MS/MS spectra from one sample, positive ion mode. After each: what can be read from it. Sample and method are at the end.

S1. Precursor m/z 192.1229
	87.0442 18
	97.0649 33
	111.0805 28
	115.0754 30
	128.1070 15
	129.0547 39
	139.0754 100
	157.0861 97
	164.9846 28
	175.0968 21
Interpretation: The ion is C8H18NO4+. (p = 1.00). Observed at 32 s.
Peak formulas, by exact mass: 87.0442 C4H7O2+; 97.0649 C6H9O+; 111.0805 C7H11O+; 115.0754 C6H11O2+; 129.0547 C6H9O3+; 139.0754 C8H11O2+; 157.0861 C8H13O3+; 175.0968 C8H15O4+

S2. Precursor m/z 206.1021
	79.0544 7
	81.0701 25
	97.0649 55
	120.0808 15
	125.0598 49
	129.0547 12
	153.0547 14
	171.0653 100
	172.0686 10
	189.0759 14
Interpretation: Ion C8H16NO5+, likely [M+NH4]+ of C8H12O5; structure open. (p = 0.95). Observed at 36 s.
Peak formulas, by exact mass: 79.0544 C6H7+; 81.0701 C6H9+; 97.0649 C6H9O+; 125.0598 C7H9O2+; 129.0547 C6H9O3+; 153.0547 C8H9O3+; 171.0653 C8H11O4+; 189.0759 C8H13O5+

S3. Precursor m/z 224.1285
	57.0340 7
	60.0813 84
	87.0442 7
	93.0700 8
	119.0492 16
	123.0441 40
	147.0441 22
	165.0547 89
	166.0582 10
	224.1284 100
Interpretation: The ion is C12H18NO3+. (p = 1.00). Observed at 26 s.
Peak formulas, by exact mass: 57.0340 C3H5O+; 60.0813 C3H10N+; 87.0442 C4H7O2+; 93.0700 C7H9+; 119.0492 C8H7O+; 123.0441 C7H7O2+; 147.0441 C9H7O2+; 165.0547 C9H9O3+; 224.1284 C12H18NO3+ (precursor)

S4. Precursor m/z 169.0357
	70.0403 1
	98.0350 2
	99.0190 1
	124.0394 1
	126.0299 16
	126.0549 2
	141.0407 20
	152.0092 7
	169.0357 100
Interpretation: [M+H]+ of Uric acid (C5H4N4O3); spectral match. O=c1[nH]c(=O)c2[nH]c(=O)[nH]c2[nH]1. Observed at 22 s.
Peak formulas, by exact mass: 98.0350 C3H4N3O+; 99.0190 C3H3N2O2+; 126.0299 C4H4N3O2+; 141.0407 C4H5N4O2+; 169.0357 C5H5N4O3+ (precursor)

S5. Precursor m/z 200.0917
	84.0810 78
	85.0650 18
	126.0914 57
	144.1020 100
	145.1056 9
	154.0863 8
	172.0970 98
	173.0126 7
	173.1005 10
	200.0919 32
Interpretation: The ion is C9H14NO4+. (p = 0.99). Observed at 29 s.
Peak formulas, by exact mass: 84.0810 C5H10N+; 85.0650 C5H9O+; 126.0914 C7H12NO+; 144.1020 C7H14NO2+; 154.0863 C8H12NO2+; 172.0970 C8H14NO3+; 200.0919 C9H14NO4+ (precursor)

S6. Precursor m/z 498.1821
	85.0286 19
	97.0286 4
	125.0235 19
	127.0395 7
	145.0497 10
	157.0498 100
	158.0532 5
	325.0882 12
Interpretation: Ion C19H32NO14+, likely [M+NH4]+ of C19H28O14; structure open. (p = 0.99). Observed at 31 s.
Peak formulas, by exact mass: 85.0286 C4H5O2+; 97.0286 C5H5O2+; 125.0235 C6H5O3+; 127.0395 C6H7O3+; 145.0497 C6H9O4+; 157.0498 C7H9O4+
Ranked candidates for C19H28O14 [M+NH4]+: COc1cc(OC2OC(COC3OC(CO)C(O)C(O)C3O)C(O)C(O)C2O)cc(O)c1O (in silico), p=9%; COc1c(O)cc(OC2OC(COC3OC(CO)C(O)C(O)C3O)C(O)C(O)C2O)cc1O (in silico), p=4%; something else, p=87%

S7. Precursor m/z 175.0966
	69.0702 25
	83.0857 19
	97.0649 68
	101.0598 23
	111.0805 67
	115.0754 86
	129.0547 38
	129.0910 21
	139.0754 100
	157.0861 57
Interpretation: The ion is C8H15O4+. (p = 1.00). Observed at 35 s.
Peak formulas, by exact mass: 69.0702 C5H9+; 83.0857 C6H11+; 97.0649 C6H9O+; 101.0598 C5H9O2+; 111.0805 C7H11O+; 115.0754 C6H11O2+; 129.0547 C6H9O3+; 129.0910 C7H13O2+; 139.0754 C8H11O2+; 157.0861 C8H13O3+

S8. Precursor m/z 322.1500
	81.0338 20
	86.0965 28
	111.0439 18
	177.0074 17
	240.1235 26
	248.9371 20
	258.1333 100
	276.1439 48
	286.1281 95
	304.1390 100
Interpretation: Ion C13H24NO8+, likely [M+H]+ of C13H23NO8; structure open. Likely class: Carboxylic acids and derivatives. (p = 0.98). Observed at 42 s.
Peak formulas, by exact mass: 81.0338 C5H5O+; 86.0965 C5H12N+; 111.0439 C6H7O2+; 240.1235 C12H18NO4+; 258.1333 C12H20NO5+; 276.1439 C12H22NO6+; 286.1281 C13H20NO6+; 304.1390 C13H22NO7+

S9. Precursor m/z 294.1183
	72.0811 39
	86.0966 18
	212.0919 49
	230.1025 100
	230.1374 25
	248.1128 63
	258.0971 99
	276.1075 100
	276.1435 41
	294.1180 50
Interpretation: Ion C11H20NO8+, likely [M+H]+ of C11H19NO8; structure open. Likely class: Carboxylic acids and derivatives. (p = 0.97). Observed at 22 s.
Peak formulas, by exact mass: 72.0811 C4H10N+; 86.0966 C5H12N+; 212.0919 C10H14NO4+; 230.1025 C10H16NO5+; 248.1128 C10H18NO6+; 258.0971 C11H16NO6+; 276.1075 C11H18NO7+; 294.1180 C11H20NO8+ (precursor)
Ranked candidates for C11H19NO8 [M+H]+: CC(C)C(NC(=O)C1OC(O)C(O)C(O)C1O)C(=O)O (in silico), p=13%; something else, p=87%

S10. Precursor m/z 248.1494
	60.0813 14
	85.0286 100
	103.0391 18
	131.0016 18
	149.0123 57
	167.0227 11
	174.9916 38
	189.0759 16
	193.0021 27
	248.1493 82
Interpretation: acylcarnitine; CAR 4:0;O; C11H21NO5; [M+H]+. Observed at 23 s.
Peak formulas, by exact mass: 60.0813 C3H10N+; 85.0286 C4H5O2+; 103.0391 C4H7O3+; 189.0759 C8H13O5+; 248.1493 C11H22NO5+ (precursor)

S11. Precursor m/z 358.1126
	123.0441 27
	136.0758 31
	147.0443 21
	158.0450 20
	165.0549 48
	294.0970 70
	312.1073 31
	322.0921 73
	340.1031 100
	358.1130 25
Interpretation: Ion C15H20NO9+, likely [M+H]+ of C15H19NO9; structure open. Likely class: Carboxylic acids and derivatives. (p = 0.97). Observed at 24 s.
Peak formulas, by exact mass: 123.0441 C7H7O2+; 136.0758 C8H10NO+; 147.0443 C9H7O2+; 158.0450 C6H8NO4+; 165.0549 C9H9O3+; 294.0970 C14H16NO6+; 312.1073 C14H18NO7+; 322.0921 C15H16NO7+; 340.1031 C15H18NO8+; 358.1130 C15H20NO9+ (precursor)
Ranked candidates for C15H19NO9 [M+H]+: O=C(O)C(Cc1ccc(O)cc1)NC(=O)C1OC(O)C(O)C(O)C1O (in silico), p=16%; something else, p=84%

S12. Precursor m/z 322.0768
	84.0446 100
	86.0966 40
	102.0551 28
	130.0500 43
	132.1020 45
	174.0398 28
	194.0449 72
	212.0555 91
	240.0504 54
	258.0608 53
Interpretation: Ion C11H16NO10+, likely [M+H]+ of C11H15NO10; structure open. (p = 0.96). Observed at 23 s.
Peak formulas, by exact mass: 84.0446 C4H6NO+; 86.0966 C5H12N+; 102.0551 C4H8NO2+; 130.0500 C5H8NO3+; 174.0398 C6H8NO5+; 194.0449 C9H8NO4+; 212.0555 C9H10NO5+; 240.0504 C10H10NO6+; 258.0608 C10H12NO7+
Ranked candidates for C11H15NO10 [M+H]+: O=C(O)CCC(NC(=O)CC(O)(CC(=O)O)C(=O)O)C(=O)O, p=30%; O=C(O)CCC(NC(=O)C(O)(CC(=O)O)CC(=O)O)C(=O)O, p=23%; NC(CCC(=O)O)C(=O)OC(CC(=O)O)(CC(=O)O)C(=O)O, p=5%; something else, p=42%

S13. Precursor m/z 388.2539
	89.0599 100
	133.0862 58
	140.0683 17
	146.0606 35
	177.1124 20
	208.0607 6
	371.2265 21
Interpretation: The ion is C16H38NO9+. Likely class: Organooxygen compounds. (p = 0.99). Observed at 38 s.
Peak formulas, by exact mass: 89.0599 C4H9O2+; 133.0862 C6H13O3+; 177.1124 C8H17O4+; 371.2265 C16H35O9+

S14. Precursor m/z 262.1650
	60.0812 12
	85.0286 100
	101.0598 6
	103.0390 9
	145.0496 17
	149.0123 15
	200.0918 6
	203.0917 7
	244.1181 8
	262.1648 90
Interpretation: [M+H]+ of CAR 5:0;O, C12H23NO5 (rule-based lipid annotation). Observed at 28 s.
Peak formulas, by exact mass: 60.0812 C3H10N+; 85.0286 C4H5O2+; 101.0598 C5H9O2+; 103.0390 C4H7O3+; 145.0496 C6H9O4+; 200.0918 C9H14NO4+; 203.0917 C9H15O5+; 262.1648 C12H24NO5+ (precursor)

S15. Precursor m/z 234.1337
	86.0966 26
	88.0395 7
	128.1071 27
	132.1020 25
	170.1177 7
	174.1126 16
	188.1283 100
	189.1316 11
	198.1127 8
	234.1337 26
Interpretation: The ion is C10H20NO5+. Likely class: Carboxylic acids and derivatives. (p = 1.00). Observed at 25 s.
Peak formulas, by exact mass: 86.0966 C5H12N+; 88.0395 C3H6NO2+; 128.1071 C7H14NO+; 132.1020 C6H14NO2+; 170.1177 C9H16NO2+; 174.1126 C8H16NO3+; 188.1283 C9H18NO3+; 198.1127 C10H16NO3+; 234.1337 C10H20NO5+ (precursor)

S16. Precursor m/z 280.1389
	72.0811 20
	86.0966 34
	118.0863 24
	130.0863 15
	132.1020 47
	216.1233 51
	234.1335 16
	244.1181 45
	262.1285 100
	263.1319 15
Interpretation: Ion C11H22NO7+, likely [M+H]+ of C11H21NO7; structure open. (p = 0.88). Observed at 23 s.
Peak formulas, by exact mass: 72.0811 C4H10N+; 86.0966 C5H12N+; 118.0863 C5H12NO2+; 130.0863 C6H12NO2+; 132.1020 C6H14NO2+; 216.1233 C10H18NO4+; 234.1335 C10H20NO5+; 244.1181 C11H18NO5+; 262.1285 C11H20NO6+
Ranked candidates for C11H21NO7 [M+H]+: CC(C)C(NC(C=O)C(O)C(O)C(O)CO)C(=O)O, p=13%; N-(1-deoxy-fructopyranos-1-yl)-valine betaine, CC(C)C(NCC1(O)OCC(O)C(O)C1O)C(=O)O, p=10%; CC(C)C(NCC(=O)C(O)C(O)C(O)CO)C(=O)O, p=7%; N-(1-Deoxy-1-fructosyl)valine, CC(C)C(NCC1(O)OC(CO)C(O)C1O)C(=O)O, p=5%; CC(C)C(NC1OC(CO)C(O)C(O)C1O)C(=O)O, p=4%; something else, p=61%

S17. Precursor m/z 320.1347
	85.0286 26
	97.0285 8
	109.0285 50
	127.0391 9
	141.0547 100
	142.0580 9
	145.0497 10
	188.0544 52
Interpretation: The ion is C13H22NO8+. Likely class: Organooxygen compounds. (p = 1.00). Observed at 31 s.
Peak formulas, by exact mass: 85.0286 C4H5O2+; 97.0285 C5H5O2+; 109.0285 C6H5O2+; 127.0391 C6H7O3+; 141.0547 C7H9O3+; 145.0497 C6H9O4+; 188.0544 C7H10NO5+

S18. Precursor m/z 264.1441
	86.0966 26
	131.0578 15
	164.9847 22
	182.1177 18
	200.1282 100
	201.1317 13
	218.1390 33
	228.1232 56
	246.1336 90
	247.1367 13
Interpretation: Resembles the [M+H]+ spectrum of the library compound (CC(C)CC(NC(C=O)C(O)C(O)C(O)CO)C(=O)O, m/z 294.1547); the precursor differs by -CH2O. 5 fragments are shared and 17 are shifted. Ion C11H22NO6+, neutral C11H21NO6. The scaffold is a hypothesis. Observed at 25 s.
Peak formulas, by exact mass: 86.0966 C5H12N+; 182.1177 C10H16NO2+; 200.1282 C10H18NO3+; 218.1390 C10H20NO4+; 228.1232 C11H18NO4+; 246.1336 C11H20NO5+

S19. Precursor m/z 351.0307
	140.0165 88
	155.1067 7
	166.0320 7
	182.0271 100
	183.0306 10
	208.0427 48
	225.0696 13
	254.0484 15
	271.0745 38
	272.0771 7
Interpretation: Ion C11H15N2O7S2+, likely [M+H]+ of C11H14N2O7S2; structure open. (p = 0.99). Observed at 40 s.
Peak formulas, by exact mass: 140.0165 C6H6NOS+; 155.1067 C9H15O2+; 166.0320 C8H8NOS+; 182.0271 C8H8NO2S+; 208.0427 C10H10NO2S+; 225.0696 C10H13N2O2S+; 254.0484 C11H12NO4S+; 271.0745 C11H15N2O4S+
Ranked candidates for C11H14N2O7S2 [M+H]+: CC(=O)Nc1ccc(OS(=O)(=O)O)c(SCC(N)C(=O)O)c1 (in silico), p=20%; something else, p=80%

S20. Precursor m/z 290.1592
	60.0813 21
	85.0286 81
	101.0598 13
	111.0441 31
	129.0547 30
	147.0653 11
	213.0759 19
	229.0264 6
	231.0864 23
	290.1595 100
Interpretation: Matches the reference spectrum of CAR 6:1;O2: C13H23NO6, ion [M+H]+. (acylcarnitine). Observed at 36 s.
Peak formulas, by exact mass: 60.0813 C3H10N+; 85.0286 C4H5O2+; 101.0598 C5H9O2+; 111.0441 C6H7O2+; 129.0547 C6H9O3+; 213.0759 C10H13O5+; 231.0864 C10H15O6+; 290.1595 C13H24NO6+ (precursor)

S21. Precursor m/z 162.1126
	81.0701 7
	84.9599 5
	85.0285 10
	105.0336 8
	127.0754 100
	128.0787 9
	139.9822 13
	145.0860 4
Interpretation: Ion C7H16NO3+, likely [M+NH4]+ of C7H12O3; structure open. (p = 0.96). Observed at 42 s.
Peak formulas, by exact mass: 81.0701 C6H9+; 85.0285 C4H5O2+; 127.0754 C7H11O2+; 145.0860 C7H13O3+

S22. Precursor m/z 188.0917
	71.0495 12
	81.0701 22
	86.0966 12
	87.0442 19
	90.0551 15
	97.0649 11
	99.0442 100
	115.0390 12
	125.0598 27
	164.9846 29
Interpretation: Ion C8H14NO4+, likely [M+H]+ of C8H13NO4; structure open. (p = 0.85). Observed at 35 s.
Peak formulas, by exact mass: 71.0495 C4H7O+; 81.0701 C6H9+; 86.0966 C5H12N+; 87.0442 C4H7O2+; 90.0551 C3H8NO2+; 97.0649 C6H9O+; 99.0442 C5H7O2+; 115.0390 C5H7O3+; 125.0598 C7H9O2+
Ranked candidates for C8H13NO4 [M+H]+: 2-(4-oxopentanoylamino)propanoic acid, CC(=O)CCC(=O)NC(C)C(=O)O, p=49%; something else, p=51%

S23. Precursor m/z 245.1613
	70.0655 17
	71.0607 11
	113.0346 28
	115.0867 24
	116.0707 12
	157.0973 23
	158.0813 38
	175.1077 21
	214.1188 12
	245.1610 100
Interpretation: Ion C10H21N4O3+, likely [M+H]+ of C10H20N4O3; structure open. Likely class: Carboxylic acids and derivatives. (p = 0.91). Observed at 24 s.
Peak formulas, by exact mass: 70.0655 C4H8N+; 71.0607 C3H7N2+; 113.0346 C4H5N2O2+; 115.0867 C5H11N2O+; 116.0707 C5H10NO2+; 157.0973 C7H13N2O2+; 158.0813 C7H12NO3+; 175.1077 C7H15N2O3+; 214.1188 C9H16N3O3+; 245.1610 C10H21N4O3+ (precursor)
Ranked candidates for C10H20N4O3 [M+H]+: CN=C(NC)NCCCC(NC(C)=O)C(=O)O (in silico), p=21%; something else, p=79%

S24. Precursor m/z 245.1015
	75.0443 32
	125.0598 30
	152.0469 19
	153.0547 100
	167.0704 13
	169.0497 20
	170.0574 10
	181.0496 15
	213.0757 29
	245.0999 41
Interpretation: Ion C11H17O6+, likely [M+H]+ of C11H16O6; structure open. (p = 0.96). Observed at 29 s.
Peak formulas, by exact mass: 75.0443 C3H7O2+; 125.0598 C7H9O2+; 152.0469 C8H8O3+•; 153.0547 C8H9O3+; 167.0704 C9H11O3+; 169.0497 C8H9O4+; 181.0496 C9H9O4+; 213.0757 C10H13O5+; 245.0999 C11H17O6+ (precursor)

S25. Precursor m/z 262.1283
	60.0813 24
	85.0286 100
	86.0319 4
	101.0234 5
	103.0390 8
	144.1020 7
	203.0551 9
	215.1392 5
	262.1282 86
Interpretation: Level 3: CAR 4:1;O2 | C11H19NO6 | [M+H]+. Observed at 22 s.
Peak formulas, by exact mass: 60.0813 C3H10N+; 85.0286 C4H5O2+; 101.0234 C4H5O3+; 103.0390 C4H7O3+; 144.1020 C7H14NO2+; 203.0551 C8H11O6+; 262.1282 C11H20NO6+ (precursor)

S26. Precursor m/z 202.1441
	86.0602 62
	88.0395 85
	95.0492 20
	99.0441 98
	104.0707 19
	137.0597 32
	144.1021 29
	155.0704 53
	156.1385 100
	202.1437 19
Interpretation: Ion C10H20NO3+, likely [M+H]+ of C10H19NO3; structure open. Likely class: Carboxylic acids and derivatives. (p = 0.96). Observed at 37 s.
Peak formulas, by exact mass: 86.0602 C4H8NO+; 88.0395 C3H6NO2+; 95.0492 C6H7O+; 99.0441 C5H7O2+; 104.0707 C4H10NO2+; 144.1021 C7H14NO2+; 156.1385 C9H18NO+; 202.1437 C10H20NO3+ (precursor)
Ranked candidates for C10H19NO3 [M+H]+: CC(=O)CCNC(CC(C)C)C(=O)O (in silico), p=19%; N-(5-Methyl-3-oxohexyl)alanine, CC(C)CC(=O)CCNC(C)C(=O)O, p=4%; something else, p=77%

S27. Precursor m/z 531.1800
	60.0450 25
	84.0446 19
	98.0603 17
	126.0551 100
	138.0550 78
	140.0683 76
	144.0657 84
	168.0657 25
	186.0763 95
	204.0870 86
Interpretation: The ion is C22H31N2O13+. Likely class: Organooxygen compounds. (p = 0.96). Observed at 35 s.
Peak formulas, by exact mass: 60.0450 C2H6NO+; 84.0446 C4H6NO+; 98.0603 C5H8NO+; 126.0551 C6H8NO2+; 138.0550 C7H8NO2+; 144.0657 C6H10NO3+; 168.0657 C8H10NO3+; 186.0763 C8H12NO4+; 204.0870 C8H14NO5+

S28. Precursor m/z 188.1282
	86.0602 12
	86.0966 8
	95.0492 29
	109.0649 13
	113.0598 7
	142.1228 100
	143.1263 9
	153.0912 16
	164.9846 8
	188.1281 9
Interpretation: Ion C9H18NO3+, likely [M+H]+ of C9H17NO3; structure open. Likely class: Carboxylic acids and derivatives. (p = 0.83). Observed at 30 s.
Peak formulas, by exact mass: 86.0602 C4H8NO+; 86.0966 C5H12N+; 95.0492 C6H7O+; 109.0649 C7H9O+; 113.0598 C6H9O2+; 142.1228 C8H16NO+; 153.0912 C9H13O2+; 188.1281 C9H18NO3+ (precursor)

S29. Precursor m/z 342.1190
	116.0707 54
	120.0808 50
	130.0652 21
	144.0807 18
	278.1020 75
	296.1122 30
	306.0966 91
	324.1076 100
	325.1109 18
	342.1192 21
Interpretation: Ion C15H20NO8+, likely [M+H]+ of C15H19NO8; structure open. Likely class: Carboxylic acids and derivatives. (p = 0.99). Observed at 37 s.
Peak formulas, by exact mass: 116.0707 C5H10NO2+; 120.0808 C8H10N+; 130.0652 C9H8N+; 144.0807 C10H10N+; 278.1020 C14H16NO5+; 296.1122 C14H18NO6+; 306.0966 C15H16NO6+; 324.1076 C15H18NO7+; 342.1192 C15H20NO8+ (precursor)
Ranked candidates for C15H19NO8 [M+H]+: O=C(O)C(Cc1ccccc1)NC(=O)C1OC(O)C(O)C(O)C1O (in silico), p=15%; O=C(O)C(Cc1ccccc1)NCC(=O)C(O)C(O)C(O)C(=O)O, p=5%; something else, p=80%

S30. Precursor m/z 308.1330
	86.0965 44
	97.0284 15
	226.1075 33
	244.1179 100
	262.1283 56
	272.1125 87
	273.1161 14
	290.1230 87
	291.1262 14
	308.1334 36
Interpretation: Level 3: related to the [M+H]+ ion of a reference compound, CC(C)(C)C(N)C(=O)OCC(=O)C(O)C(O)C(O)CO, with +O -H2 (+13.9793 Da). (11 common, 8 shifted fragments) That gives C12H21NO8 ([M+H]+). The link is tentative. Observed at 26 s.
Peak formulas, by exact mass: 86.0965 C5H12N+; 97.0284 C5H5O2+; 226.1075 C11H16NO4+; 244.1179 C11H18NO5+; 262.1283 C11H20NO6+; 272.1125 C12H18NO6+; 290.1230 C12H20NO7+; 308.1334 C12H22NO8+ (precursor)

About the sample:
Organism: Homo sapiens
MS platform: Q Exactive
Study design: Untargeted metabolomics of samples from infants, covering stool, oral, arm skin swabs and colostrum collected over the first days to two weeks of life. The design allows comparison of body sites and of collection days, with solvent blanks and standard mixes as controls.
This injection: method: C18 reverse phase, positive ESI, Q Exactive; extract: ethanol-water (9:1); material: feces; time: day 2
